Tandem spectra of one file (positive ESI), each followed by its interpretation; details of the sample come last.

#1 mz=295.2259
55.055  0.210 C4H7+
67.055  0.473 C5H7+
69.070  0.219 C5H9+
71.086  0.600 C5H11+
79.054  0.238 C6H7+
81.070  0.429 C6H9+
83.086  0.333 C6H11+
93.070  0.367 C7H9+
95.086  0.432 C7H11+
97.101  0.334 C7H13+
99.080  0.465 C6H11O+
107.085  0.388 C8H11+
109.101  0.360 C8H13+
121.101  0.251 C9H13+
125.096  0.263 C8H13O+
133.101  0.184
135.117  0.275 C10H15+
151.112  0.205 C10H15O+
153.127  0.177 C10H17O+
163.112  0.229 C11H15O+
277.216  0.778 C18H29O2+
295.226  1.000 precursor
What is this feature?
Ion formula C18H31O3+; adduct and structure open. Retention 4.8 min.

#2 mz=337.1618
55.055  0.068 C4H7+
56.965  0.050
69.070  0.049 C5H9+
79.054  0.056 C6H7+
81.070  0.083 C6H9+
83.086  0.050 C6H11+
93.070  0.083 C7H9+
95.085  0.064 C7H11+
107.086  0.060 C8H11+
109.101  0.056 C8H13+
121.101  0.061 C9H13+
133.101  0.053
143.107  0.063 C8H15O2+
269.142  0.117
270.146  0.047
277.140  0.339 C14H22NaO4+
287.152  0.090
290.898  0.052
313.130  0.193
314.136  0.049
331.142  0.057
337.162  1.000 precursor
What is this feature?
C16H26NaO6+; most likely C16H26O6 as [M+Na]+. No structure assigned. Retention 4.8 min.

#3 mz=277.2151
55.055  0.144 C4H7+
56.965  0.173
67.055  0.338 C5H7+
69.070  0.168 C5H9+
79.054  0.471 C6H7+
81.070  0.443 C6H9+
91.054  0.158 C7H7+
93.070  0.876 C7H9+
95.085  0.457 C7H11+
105.070  0.169 C8H9+
107.085  0.570 C8H11+
109.101  0.237 C8H13+
119.085  0.189 C9H11+
121.101  0.593 C9H13+
133.101  0.240
135.117  0.730 C10H15+
147.117  0.167 C11H15+
149.132  0.371 C11H17+
163.112  0.128 C11H15O+
213.080  0.143
213.923  0.162
277.215  1.000 precursor
What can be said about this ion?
Level 4: C18H29O2+. Possibly an in-source product of scan 1. Retention 4.8 min.

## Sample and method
Sample origin: Homo sapiens
Acquired on: Q Exactive
Study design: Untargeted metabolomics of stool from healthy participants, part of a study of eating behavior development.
Method: C18 RP-UHPLC, Q Exactive, positive mode
Clinical group: healthy
Material: stool
Extract: ethanol-water (9:1)
Study: SEED Group - Eating behavior development in infants
Accession: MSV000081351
